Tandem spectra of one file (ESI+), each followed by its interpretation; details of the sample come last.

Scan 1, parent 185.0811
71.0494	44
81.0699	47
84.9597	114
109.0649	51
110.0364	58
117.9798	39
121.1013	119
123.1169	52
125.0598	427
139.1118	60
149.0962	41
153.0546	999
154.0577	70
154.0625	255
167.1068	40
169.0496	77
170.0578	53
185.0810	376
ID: Ion C9H13O4+, likely [M+H]+ of C9H12O4; structure open. tR 2.6 min.
Fragment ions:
185.0810: precursor
169.0496: C8H9O4+
154.0625: C8H10O3+•
153.0546: C8H9O3+
125.0598: C7H9O2+
109.0649: C7H9O+
81.0699: C6H9+
71.0494: C4H7O+
Ranked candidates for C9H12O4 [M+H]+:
2,4,5-trimethoxyphenol, COc1cc(OC)c(OC)cc1O: 0.20
3,4,5-Trimethoxyphenol, COc1cc(O)cc(OC)c1OC: 0.08
something else: 0.72

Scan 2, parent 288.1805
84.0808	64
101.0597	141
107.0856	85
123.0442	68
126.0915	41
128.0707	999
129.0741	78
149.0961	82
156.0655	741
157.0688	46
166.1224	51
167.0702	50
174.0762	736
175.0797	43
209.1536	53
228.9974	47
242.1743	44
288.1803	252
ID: Ion C14H26NO5+, likely [M+H]+ of C14H25NO5; structure open. Likely class: Carboxylic acids and derivatives. tR 2.6 min.
Fragment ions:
288.1803: precursor
242.1743: C13H24NO3+
209.1536: C13H21O2+
174.0762: C7H12NO4+
166.1224: C10H16NO+
156.0655: C7H10NO3+
149.0961: C10H13O+
128.0707: C6H10NO2+
126.0915: C7H12NO+
123.0442: C7H7O2+
107.0856: C8H11+
101.0597: C5H9O2+
84.0808: C5H10N+

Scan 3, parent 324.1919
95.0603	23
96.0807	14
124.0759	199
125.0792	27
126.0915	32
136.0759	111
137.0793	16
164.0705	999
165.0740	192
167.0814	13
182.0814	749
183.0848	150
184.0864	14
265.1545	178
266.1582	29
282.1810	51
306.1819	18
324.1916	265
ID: Ion formula probably C16H26N3O4+. tR 2.7 min.
Fragment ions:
324.1916: precursor
282.1810: C14H24N3O3+
265.1545: C14H21N2O3+
182.0814: C9H12NO3+
164.0705: C9H10NO2+
136.0759: C8H10NO+
124.0759: C7H10NO+

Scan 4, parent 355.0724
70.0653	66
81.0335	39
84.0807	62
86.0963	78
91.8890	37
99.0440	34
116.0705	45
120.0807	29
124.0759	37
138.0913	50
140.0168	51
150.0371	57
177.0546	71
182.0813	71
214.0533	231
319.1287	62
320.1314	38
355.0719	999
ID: Ion C16H16N2NaO4S+, likely [M+Na]+ of C16H16N2O4S; structure open. Likely class: Thioethers. This ion alone may not settle the call. tR 2.7 min.
Fragment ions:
355.0719: precursor
214.0533: C9H12NO3S+
182.0813: C9H12NO3+
177.0546: C10H9O3+
150.0371: C8H8NS+
140.0168: C6H6NOS+
138.0913: C8H12NO+
124.0759: C7H10NO+
120.0807: C8H10N+
116.0705: C5H10NO2+
99.0440: C5H7O2+
84.0807: C5H10N+
81.0335: C5H5O+
70.0653: C4H8N+

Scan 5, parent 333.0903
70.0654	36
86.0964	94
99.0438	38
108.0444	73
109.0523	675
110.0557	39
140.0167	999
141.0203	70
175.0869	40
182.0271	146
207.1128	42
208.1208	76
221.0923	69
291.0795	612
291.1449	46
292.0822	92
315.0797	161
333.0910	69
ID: Ion C16H17N2O4S+, likely [M+H]+ of C16H16N2O4S; structure open. Likely class: Thioethers. tR 2.7 min.
Fragment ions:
333.0910: precursor
315.0797: C16H15N2O3S+
291.0795: C14H15N2O3S+
221.0923: C11H13N2O3+
182.0271: C8H8NO2S+
140.0167: C6H6NOS+
109.0523: C6H7NO+•
108.0444: C6H6NO+

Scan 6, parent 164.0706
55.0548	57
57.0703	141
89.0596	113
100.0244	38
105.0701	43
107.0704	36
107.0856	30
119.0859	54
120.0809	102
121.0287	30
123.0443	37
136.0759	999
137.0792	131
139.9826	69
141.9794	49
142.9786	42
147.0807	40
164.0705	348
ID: Composition C9H10NO2+; not identified further. tR 2.7 min.
Fragment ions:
164.0705: precursor
136.0759: C8H10NO+
120.0809: C8H10N+
105.0701: C8H9+
55.0548: C4H7+
Ranked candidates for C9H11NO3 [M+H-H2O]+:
Tyrosine, NC(Cc1ccc(O)cc1)C(=O)O: 0.15
something else: 0.85

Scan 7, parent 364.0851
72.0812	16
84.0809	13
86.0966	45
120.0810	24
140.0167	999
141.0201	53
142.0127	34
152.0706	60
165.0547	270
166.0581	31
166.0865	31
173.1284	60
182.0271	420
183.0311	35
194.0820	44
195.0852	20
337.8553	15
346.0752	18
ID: Ion C17H18NO6S+, likely [M+H]+ of C17H17NO6S; structure open. tR 2.7 min.
Fragment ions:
194.0820: C10H12NO3+
182.0271: C8H8NO2S+
165.0547: C9H9O3+
152.0706: C8H10NO2+
140.0167: C6H6NOS+
86.0966: C5H12N+

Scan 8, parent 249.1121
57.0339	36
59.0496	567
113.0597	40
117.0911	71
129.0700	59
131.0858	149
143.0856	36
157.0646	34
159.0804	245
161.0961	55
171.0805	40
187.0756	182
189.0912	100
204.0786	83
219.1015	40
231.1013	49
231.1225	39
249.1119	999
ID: Composition C14H17O4+; not identified further. tR 2.8 min.
Fragment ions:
249.1119: precursor
231.1013: C14H15O3+
219.1015: C13H15O3+
204.0786: C12H12O3+•
189.0912: C12H13O2+
187.0756: C12H11O2+
171.0805: C12H11O+
161.0961: C11H13O+
159.0804: C11H11O+
157.0646: C11H9O+
143.0856: C11H11+
131.0858: C10H11+
129.0700: C10H9+
117.0911: C6H13O2+
113.0597: C6H9O2+
59.0496: C3H7O+
57.0339: C3H5O+

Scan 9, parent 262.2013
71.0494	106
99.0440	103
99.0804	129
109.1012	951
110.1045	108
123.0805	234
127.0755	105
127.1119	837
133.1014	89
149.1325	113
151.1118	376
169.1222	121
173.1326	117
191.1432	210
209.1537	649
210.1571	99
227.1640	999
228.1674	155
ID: Ion C13H28NO4+, likely [M+NH4]+ of C13H24O4; structure open. tR 2.8 min.
Fragment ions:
227.1640: C13H23O3+
209.1537: C13H21O2+
191.1432: C13H19O+
173.1326: C13H17+
169.1222: C10H17O2+
151.1118: C10H15O+
149.1325: C11H17+
133.1014: C10H13+
127.1119: C8H15O+
127.0755: C7H11O2+
123.0805: C8H11O+
109.1012: C8H13+
99.0804: C6H11O+
99.0440: C5H7O2+
71.0494: C4H7O+
Ranked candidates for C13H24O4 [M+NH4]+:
CC(=O)CCC(O)C1(C)CCC(C(C)(C)O)O1: 0.11
something else: 0.89

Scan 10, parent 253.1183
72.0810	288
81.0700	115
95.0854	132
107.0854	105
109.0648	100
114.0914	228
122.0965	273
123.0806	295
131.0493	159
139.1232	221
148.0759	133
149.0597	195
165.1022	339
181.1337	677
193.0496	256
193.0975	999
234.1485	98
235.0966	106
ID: Ion C12H17N2O4+, likely [M+H]+ of C12H16N2O4; structure open. tR 2.8 min.
Fragment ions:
193.0975: C10H13N2O2+
193.0496: C10H9O4+
181.1337: C10H17N2O+
165.1022: C9H13N2O+
149.0597: C9H9O2+
148.0759: C9H10NO+
139.1232: C8H15N2+
131.0493: C9H7O+
123.0806: C8H11O+
122.0965: C8H12N+
114.0914: C6H12NO+
109.0648: C7H9O+
107.0854: C8H11+
95.0854: C7H11+
81.0700: C6H9+
72.0810: C4H10N+
Ranked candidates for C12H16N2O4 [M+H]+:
CC(=O)NCCCCn1c(C=O)ccc1C(=O)O (in silico): 0.22
something else: 0.78

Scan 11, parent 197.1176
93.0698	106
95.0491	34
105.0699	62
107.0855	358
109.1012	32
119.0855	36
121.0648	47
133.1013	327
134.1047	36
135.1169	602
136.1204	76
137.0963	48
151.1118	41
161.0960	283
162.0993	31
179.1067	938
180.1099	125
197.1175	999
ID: Putatively Loliolide (C11H16O3, [M+H]+): CC1(C)CC(O)CC2(C)OC(=O)C=C12. Compound class: Organoheterocyclic compounds > Benzofurans. tR 2.8 min.
Fragment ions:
197.1175: precursor
179.1067: C11H15O2+
161.0960: C11H13O+
151.1118: C10H15O+
137.0963: C9H13O+
135.1169: C10H15+
133.1013: C10H13+
121.0648: C8H9O+
119.0855: C9H11+
109.1012: C8H13+
107.0855: C8H11+
105.0699: C8H9+
95.0491: C6H7O+
93.0698: C7H9+

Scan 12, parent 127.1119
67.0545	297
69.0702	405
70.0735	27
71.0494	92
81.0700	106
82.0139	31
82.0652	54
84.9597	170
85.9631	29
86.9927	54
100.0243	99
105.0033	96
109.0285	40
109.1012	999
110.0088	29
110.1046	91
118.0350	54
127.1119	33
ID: Composition C8H15O+; not identified further. tR 2.9 min.
Fragment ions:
127.1119: precursor
109.1012: C8H13+
81.0700: C6H9+
71.0494: C4H7O+
69.0702: C5H9+
67.0545: C5H7+
Ranked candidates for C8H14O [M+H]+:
sulcatone, CC(=O)CCC=C(C)C: 0.17
5-Octen-2-one, CCC=CCCC(C)=O: 0.05
5-Methyl-5-hepten-2-one, CC=C(C)CCC(C)=O: 0.05
something else: 0.73

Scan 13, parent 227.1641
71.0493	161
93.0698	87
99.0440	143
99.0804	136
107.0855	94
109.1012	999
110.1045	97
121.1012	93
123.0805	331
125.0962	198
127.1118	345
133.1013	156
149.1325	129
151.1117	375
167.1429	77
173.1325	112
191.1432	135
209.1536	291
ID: Composition C13H23O3+; not identified further. tR 2.9 min.
Fragment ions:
209.1536: C13H21O2+
191.1432: C13H19O+
173.1325: C13H17+
167.1429: C11H19O+
151.1117: C10H15O+
149.1325: C11H17+
133.1013: C10H13+
127.1118: C8H15O+
125.0962: C8H13O+
123.0805: C8H11O+
121.1012: C9H13+
109.1012: C8H13+
107.0855: C8H11+
99.0804: C6H11O+
99.0440: C5H7O2+
93.0698: C7H9+
71.0493: C4H7O+

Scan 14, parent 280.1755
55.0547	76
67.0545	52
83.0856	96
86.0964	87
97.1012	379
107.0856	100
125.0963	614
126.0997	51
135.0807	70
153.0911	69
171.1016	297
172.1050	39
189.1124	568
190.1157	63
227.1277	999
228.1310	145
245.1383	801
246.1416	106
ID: Composition C12H26NO6+; not identified further. tR 2.9 min.
Fragment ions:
245.1383: C12H21O5+
227.1277: C12H19O4+
189.1124: C9H17O4+
171.1016: C9H15O3+
153.0911: C9H13O2+
135.0807: C9H11O+
125.0963: C8H13O+
107.0856: C8H11+
97.1012: C7H13+
83.0856: C6H11+
67.0545: C5H7+
55.0547: C4H7+

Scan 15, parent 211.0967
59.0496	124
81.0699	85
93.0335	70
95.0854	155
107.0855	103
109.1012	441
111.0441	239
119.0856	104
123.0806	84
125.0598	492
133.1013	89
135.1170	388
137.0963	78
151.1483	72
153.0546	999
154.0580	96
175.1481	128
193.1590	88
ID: Ion C11H15O4+, likely [M+H]+ of C11H14O4; structure open. tR 3.0 min.
Fragment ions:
153.0546: C8H9O3+
137.0963: C9H13O+
133.1013: C10H13+
125.0598: C7H9O2+
123.0806: C8H11O+
119.0856: C9H11+
111.0441: C6H7O2+
109.1012: C8H13+
107.0855: C8H11+
95.0854: C7H11+
93.0335: C6H5O+
81.0699: C6H9+
59.0496: C3H7O+
Ranked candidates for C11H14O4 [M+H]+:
2-Methoxy-4-(4-methyl-1,3-dioxolan-2-yl)phenol, COc1cc(C2OCC(C)O2)ccc1O: 0.41
3-methoxy-4-(1-methoxyethoxy)benzaldehyde, COc1cc(C=O)ccc1OC(C)OC: 0.04
4-(2-hydroxypropoxy)-3-methoxybenzaldehyde, COc1cc(C=O)ccc1OCC(C)O: 0.03
something else: 0.52

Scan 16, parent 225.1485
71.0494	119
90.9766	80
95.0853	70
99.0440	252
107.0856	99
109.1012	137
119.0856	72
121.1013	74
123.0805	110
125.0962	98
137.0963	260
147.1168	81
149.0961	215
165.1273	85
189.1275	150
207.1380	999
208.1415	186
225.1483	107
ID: Composition C13H21O3+; not identified further. tR 3.0 min.
Fragment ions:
225.1483: precursor
207.1380: C13H19O2+
189.1275: C13H17O+
165.1273: C11H17O+
149.0961: C10H13O+
147.1168: C11H15+
137.0963: C9H13O+
125.0962: C8H13O+
123.0805: C8H11O+
121.1013: C9H13+
119.0856: C9H11+
109.1012: C8H13+
107.0856: C8H11+
99.0440: C5H7O2+
95.0853: C7H11+
71.0494: C4H7O+

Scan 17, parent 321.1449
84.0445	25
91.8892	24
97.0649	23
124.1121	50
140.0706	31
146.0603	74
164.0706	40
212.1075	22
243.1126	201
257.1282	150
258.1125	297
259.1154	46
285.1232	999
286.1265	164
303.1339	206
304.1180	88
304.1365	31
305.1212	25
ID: Ion C16H21N2O5+, likely [M+H]+ of C16H20N2O5; structure open. tR 3.0 min.
Fragment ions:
304.1180: C16H18NO5+
303.1339: C16H19N2O4+
285.1232: C16H17N2O3+
258.1125: C15H16NO3+
257.1282: C15H17N2O2+
243.1126: C14H15N2O2+
164.0706: C9H10NO2+
146.0603: C9H8NO+
124.1121: C8H14N+

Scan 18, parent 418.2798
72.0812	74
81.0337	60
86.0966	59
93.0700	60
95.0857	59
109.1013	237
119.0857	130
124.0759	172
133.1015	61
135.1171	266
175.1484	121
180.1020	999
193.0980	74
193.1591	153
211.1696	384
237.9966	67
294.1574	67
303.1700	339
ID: Composition C21H40NO7+; not identified further. tR 3.0 min.
Fragment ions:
211.1696: C13H23O2+
193.1591: C13H21O+
180.1020: C10H14NO2+
175.1484: C13H19+
135.1171: C10H15+
133.1015: C10H13+
119.0857: C9H11+
109.1013: C8H13+
95.0857: C7H11+
93.0700: C7H9+
81.0337: C5H5O+

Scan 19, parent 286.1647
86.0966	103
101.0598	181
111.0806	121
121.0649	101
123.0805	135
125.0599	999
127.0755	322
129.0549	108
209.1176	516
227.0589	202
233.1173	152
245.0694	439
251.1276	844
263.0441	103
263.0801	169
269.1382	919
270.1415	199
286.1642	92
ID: Composition C14H24NO5+; not identified further. tR 3.0 min.
Fragment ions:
286.1642: precursor
269.1382: C14H21O5+
251.1276: C14H19O4+
233.1173: C14H17O3+
209.1176: C12H17O3+
129.0549: C6H9O3+
127.0755: C7H11O2+
125.0599: C7H9O2+
123.0805: C8H11O+
121.0649: C8H9O+
111.0806: C7H11O+
101.0598: C5H9O2+

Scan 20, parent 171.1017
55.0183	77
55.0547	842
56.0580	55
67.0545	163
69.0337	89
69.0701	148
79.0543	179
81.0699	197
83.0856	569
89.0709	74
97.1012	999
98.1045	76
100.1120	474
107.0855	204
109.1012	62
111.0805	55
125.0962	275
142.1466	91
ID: Ion C9H15O3+, likely [M+H]+ of C9H14O3; structure open. tR 3.0 min.
Fragment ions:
125.0962: C8H13O+
111.0805: C7H11O+
109.1012: C8H13+
107.0855: C8H11+
97.1012: C7H13+
83.0856: C6H11+
81.0699: C6H9+
79.0543: C6H7+
69.0701: C5H9+
69.0337: C4H5O+
67.0545: C5H7+
55.0547: C4H7+
55.0183: C3H3O+

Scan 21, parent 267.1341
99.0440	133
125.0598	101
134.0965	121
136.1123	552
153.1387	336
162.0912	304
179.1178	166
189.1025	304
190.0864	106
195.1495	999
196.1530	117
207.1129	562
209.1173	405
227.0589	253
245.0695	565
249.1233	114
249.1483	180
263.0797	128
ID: Ion C13H19N2O4+, likely [M+H]+ of C13H18N2O4; structure open. tR 3.1 min.
Fragment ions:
249.1233: C13H17N2O3+
209.1173: C12H17O3+
207.1129: C11H15N2O2+
195.1495: C11H19N2O+
190.0864: C11H12NO2+
189.1025: C11H13N2O+
179.1178: C10H15N2O+
162.0912: C10H12NO+
153.1387: C9H17N2+
136.1123: C9H14N+
134.0965: C9H12N+
125.0598: C7H9O2+
99.0440: C5H7O2+
Ranked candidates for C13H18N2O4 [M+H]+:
CC(=O)NCCCCCn1c(C=O)ccc1C(=O)O (in silico): 0.13
CC(=O)NCCCCC1=C(C(=O)O)N2C(=O)CC2C1: 0.04
CC(=O)NCCCCCn1cccc1C(=O)C(=O)O (in silico): 0.03
something else: 0.80

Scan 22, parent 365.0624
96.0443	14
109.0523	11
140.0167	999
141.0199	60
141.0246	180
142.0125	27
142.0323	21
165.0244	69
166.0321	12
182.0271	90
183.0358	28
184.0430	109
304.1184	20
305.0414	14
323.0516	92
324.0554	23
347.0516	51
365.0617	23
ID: Ion C16H17N2O4S2+, likely [M+H]+ of C16H16N2O4S2; structure open. Likely class: Benzene and substituted derivatives. tR 3.1 min.
Fragment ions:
365.0617: precursor
347.0516: C16H15N2O3S2+
323.0516: C14H15N2O3S2+
184.0430: C8H10NO2S+
182.0271: C8H8NO2S+
141.0246: C6H7NOS+•
140.0167: C6H6NOS+
Ranked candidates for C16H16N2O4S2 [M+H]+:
CC(=O)Nc1ccc(O)c(SSc2cc(NC(C)=O)ccc2O)c1: 0.30
CC(=O)Nc1ccc(SSc2ccc(NC(C)=O)c(O)c2)cc1O (in silico): 0.07
something else: 0.63

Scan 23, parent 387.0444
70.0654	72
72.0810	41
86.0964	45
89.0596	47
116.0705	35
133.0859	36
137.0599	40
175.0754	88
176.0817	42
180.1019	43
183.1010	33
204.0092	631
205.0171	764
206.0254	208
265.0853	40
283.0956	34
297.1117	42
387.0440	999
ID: Composition C16H16N2NaO4S2+; not identified further. tR 3.1 min.
Fragment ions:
387.0440: precursor
206.0254: C8H9NNaO2S+
205.0171: C8H8NNaO2S+•
204.0092: C8H7NNaO2S+
180.1019: C10H14NO2+
175.0754: C11H11O2+
137.0599: C8H9O2+
116.0705: C5H10NO2+
72.0810: C4H10N+
70.0654: C4H8N+

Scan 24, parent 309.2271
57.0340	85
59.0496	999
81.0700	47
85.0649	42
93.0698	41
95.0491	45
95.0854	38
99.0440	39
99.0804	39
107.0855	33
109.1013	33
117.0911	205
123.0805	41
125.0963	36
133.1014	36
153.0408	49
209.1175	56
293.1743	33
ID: Ion C15H33O6+, likely [M+H]+ of C15H32O6; structure open. Likely class: Organooxygen compounds. tR 3.1 min.
Fragment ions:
123.0805: C8H11O+
117.0911: C6H13O2+
95.0491: C6H7O+
93.0698: C7H9+
85.0649: C5H9O+
81.0700: C6H9+
59.0496: C3H7O+
57.0340: C3H5O+

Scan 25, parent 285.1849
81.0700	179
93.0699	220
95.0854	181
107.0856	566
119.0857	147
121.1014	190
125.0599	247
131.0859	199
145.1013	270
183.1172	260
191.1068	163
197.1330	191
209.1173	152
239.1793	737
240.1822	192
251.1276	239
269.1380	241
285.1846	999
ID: Formula only (level 4): ion C19H25O2+; adduct uncertain. tR 3.1 min.
Fragment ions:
285.1846: precursor
239.1793: C18H23+
197.1330: C15H17+
191.1068: C12H15O2+
183.1172: C14H15+
145.1013: C11H13+
131.0859: C10H11+
125.0599: C7H9O2+
121.1014: C9H13+
119.0857: C9H11+
107.0856: C8H11+
95.0854: C7H11+
93.0699: C7H9+
81.0700: C6H9+

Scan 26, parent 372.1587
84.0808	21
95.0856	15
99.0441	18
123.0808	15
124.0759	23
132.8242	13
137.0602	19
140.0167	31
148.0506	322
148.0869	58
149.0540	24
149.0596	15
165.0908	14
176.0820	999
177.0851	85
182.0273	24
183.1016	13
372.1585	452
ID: C19H22ClN5O, seen as [M+H]+; assigned to Trazodone, O=c1n(CCCN2CCN(c3cccc(Cl)c3)CC2)nc2ccccn12. Likely class: Diazinanes. tR 3.2 min.
Fragment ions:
372.1585: precursor
176.0820: C9H10N3O+ (*CCCn1nc2ccccn2c1=O)
148.0869: C8H10N3+
148.0506: C7H6N3O+ (*Cn1nc2ccccn2c1=O)
Ranked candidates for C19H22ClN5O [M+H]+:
Trazodone, O=c1n(CCCN2CCN(c3cccc(Cl)c3)CC2)nc2ccccn12: 0.98
something else: 0.02

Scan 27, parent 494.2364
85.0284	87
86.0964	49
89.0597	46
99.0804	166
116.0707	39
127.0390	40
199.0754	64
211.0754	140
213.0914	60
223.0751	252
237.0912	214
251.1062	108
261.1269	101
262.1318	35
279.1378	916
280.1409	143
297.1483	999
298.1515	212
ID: Ion C25H36NO9+, likely [M+NH4]+ of C25H32O9; structure open. tR 3.2 min.
Fragment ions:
297.1483: C19H21O3+
261.1269: C19H17O+
251.1062: C17H15O2+
237.0912: C16H13O2+
223.0751: C15H11O2+
213.0914: C14H13O2+
211.0754: C14H11O2+
199.0754: C13H11O2+
99.0804: C6H11O+
89.0597: C4H9O2+
85.0284: C4H5O2+

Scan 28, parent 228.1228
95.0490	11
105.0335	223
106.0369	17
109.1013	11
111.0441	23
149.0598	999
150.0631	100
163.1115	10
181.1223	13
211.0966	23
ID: Composition C11H18NO4+; not identified further. Likely class: Benzene and substituted derivatives. tR 3.3 min.
Fragment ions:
149.0598: C9H9O2+
105.0335: C7H5O+

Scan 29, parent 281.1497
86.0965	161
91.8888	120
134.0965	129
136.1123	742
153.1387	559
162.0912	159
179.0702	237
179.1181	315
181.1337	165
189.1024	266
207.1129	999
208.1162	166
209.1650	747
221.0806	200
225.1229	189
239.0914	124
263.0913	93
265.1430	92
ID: Ion formula probably C14H21N2O4+. tR 3.3 min.
Fragment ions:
225.1229: C11H17N2O3+
221.0806: C12H13O4+
209.1650: C12H21N2O+
207.1129: C11H15N2O2+
189.1024: C11H13N2O+
181.1337: C10H17N2O+
179.1181: C10H15N2O+
179.0702: C10H11O3+
162.0912: C10H12NO+
153.1387: C9H17N2+
136.1123: C9H14N+
134.0965: C9H12N+
86.0965: C5H12N+

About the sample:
Organism: Homo sapiens
Acquired on: Q Exactive
Sample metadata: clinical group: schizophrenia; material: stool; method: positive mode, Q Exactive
Title: Schizophrenia and aging study
